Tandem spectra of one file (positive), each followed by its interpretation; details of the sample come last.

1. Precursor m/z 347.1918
70.065 [188] C4H8N+
112.087 [124] C5H10N3+
113.071 [209] C5H9N2O+
123.078 [74]
138.091 [226] C8H12NO+
156.102 [133] C8H14NO2+ (C6H13N3O4 lost)
174.111 [94] C8H16NO3+ (C6H11N3O3 lost)
179.128 [97] C8H19O4+ (C6H8N4O2 lost)
181.096 [102] C9H13N2O2+ (C5H14N2O4 lost)
197.139 [996] C9H17N4O+ (C5H10O5 lost)
201.133 [81] C8H17N4O2+ (C6H10O4 lost)
215.150 [300] C9H19N4O2+ (C5H8O4 lost)
233.159 [138] C9H21N4O3+ (C5H6O3 lost)
244.127 [87]
270.132 [288] C13H20NO5+ (CH7N3O lost)
288.143 [216] C13H22NO6+ (CH5N3 lost)
294.143 [81] C14H20N3O4+ (2 H2O + NH3 lost)
295.127 [92]
311.170 [163] C14H23N4O4+ (2 H2O lost)
313.137 [86]
329.181 [1000] C14H25N4O5+ (H2O lost)
347.195 [386] C14H27N4O6+ precursor
Interpretation: Ion formula probably C14H27N4O6+. RT 72 s.

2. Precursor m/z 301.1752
112.038 [8]
122.071 [29]
138.054 [7]
176.106 [10] C11H14NO+ (C3H11NO4 lost)
178.121 [13]
194.117 [50] C11H16NO2+ (C3H9NO3 lost)
200.115 [15]
204.101 [20] C12H14NO2+ (C2H11NO3 lost)
212.125 [19]
222.112 [87] C12H16NO3+ (C2H9NO2 lost)
240.122 [244] C12H18NO4+ (C2H7NO lost)
253.153 [8]
258.144 [33]
273.093 [15]
273.180 [35] C13H25N2O4+ (CO lost)
283.165 [179] C14H23N2O4+ (H2O lost)
301.175 [1000] C14H25N2O5+ precursor
Interpretation: Ion formula C14H25N2O5+; adduct and structure open. RT 73 s.

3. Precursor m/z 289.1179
217.105 [69]
228.160 [28]
243.115 [31]
245.128 [179] C14H17N2O2+ (CO2 lost)
257.128 [128]
271.107 [907] C15H15N2O3+ (H2O lost)
289.119 [1000] C15H17N2O4+ precursor
Interpretation: Ion C15H17N2O4+, likely [M+H]+ of C15H16N2O4; structure open. RT 235 s.

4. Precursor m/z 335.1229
120.044 [230] C7H6NO+
121.064 [54] C8H9O+
136.075 [50] C8H10NO+ (C8H9NO5 lost)
164.070 [102] C9H10NO2+ (C7H9NO4 lost)
173.918 [50]
229.096 [501] C13H13N2O2+ (C3H6O4 lost)
236.950 [50]
243.113 [517] C14H15N2O2+ (C2H4O4 lost)
245.091 [1000] C13H13N2O3+ (C3H6O3 lost)
257.093 [195] C14H13N2O3+ (C2H6O3 lost)
258.100 [114] C14H14N2O3+•
259.107 [313] C14H15N2O3+ (C2H4O3 lost)
261.122 [104] C14H17N2O3+ (C2H2O3 lost)
271.107 [983] C15H15N2O3+ (CH2O2 + H2O lost)
275.101 [111] C14H15N2O4+ (C2H4O2 lost)
281.090 [164] C16H13N2O3+ (3 H2O lost)
287.101 [542] C15H15N2O4+ (CH4O2 lost)
289.118 [260] C15H17N2O4+ (CH2O2 lost)
299.101 [120] C16H15N2O4+ (2 H2O lost)
307.165 [51]
317.111 [165] C16H17N2O5+ (H2O lost)
317.149 [198]
Interpretation: Ion C16H19N2O6+, likely [M+H]+ of C16H18N2O6; structure open. RT 268 s.

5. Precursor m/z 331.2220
189.111 [34]
228.159 [1000] C12H22NO3+ (C4H9NO2 lost)
Interpretation: Ion formula C16H31N2O5+; adduct and structure open. RT 281 s.

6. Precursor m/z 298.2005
69.069 [290] C5H9+
81.069 [132] C6H9+
85.064 [223] C5H9O+
86.060 [130] C4H8NO+
87.043 [223] C4H7O2+
98.060 [92] C5H8NO+
103.007 [32]
104.070 [1000] C4H10NO2+ (C12H18O2 lost)
109.064 [278] C7H9O+ (C9H19NO3 lost)
116.070 [251] C5H10NO2+ (C11H18O2 lost)
123.074 [48]
127.075 [704] C7H11O2+ (C9H17NO2 lost)
172.133 [133] C9H18NO2+ (C7H10O2 lost)
230.138 [389] C11H20NO4+ (C5H8 lost)
234.112 [53]
270.106 [34]
280.194 [36]
280.226 [50]
298.202 [333] C16H28NO4+ precursor
Interpretation: Ion formula C16H28NO4+; adduct and structure open. RT 283 s.

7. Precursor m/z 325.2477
69.069 [42] C5H9+
72.080 [38]
81.070 [31]
85.064 [56] C5H9O+
109.064 [70] C7H9O+
114.091 [764] C6H12NO+
127.075 [167] C7H11O2+ (C11H22N2O lost)
131.118 [1000] C6H15N2O+ (C12H18O2 lost)
143.117 [59] C7H15N2O+ (C11H18O2 lost)
199.180 [92] C11H23N2O+ (C7H10O2 lost)
257.186 [191] C13H25N2O3+ (C5H8 lost)
325.246 [138] C18H33N2O3+ precursor
Interpretation: Ion C18H33N2O3+, likely [M+H]+ of C18H32N2O3; structure open. RT 303 s.

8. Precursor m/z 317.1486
138.091 [647] C8H12NO+ (C9H9NO3 lost)
140.070 [76] C7H10NO2+ (C10H11NO2 lost)
154.086 [83] C8H12NO2+ (C9H9NO2 lost)
155.094 [372]
156.102 [160] C8H14NO2+ (C9H7NO2 lost)
162.055 [1000] C9H8NO2+ (C8H13NO2 lost)
239.118 [32]
245.099 [244]
257.127 [34]
259.114 [102]
285.122 [30]
299.100 [56]
317.152 [135] C17H21N2O4+ precursor
Interpretation: Ion formula C17H21N2O4+; adduct and structure open. RT 322 s.

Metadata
Source given for the study: environmental samples
Instrument: Q Exactive
Preparation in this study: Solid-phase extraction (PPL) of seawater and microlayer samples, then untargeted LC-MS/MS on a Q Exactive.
Sample metadata: material: sea surface microlayer; extract: solid-phase extraction (PPL); setting: seaspray mesocosm
Dataset: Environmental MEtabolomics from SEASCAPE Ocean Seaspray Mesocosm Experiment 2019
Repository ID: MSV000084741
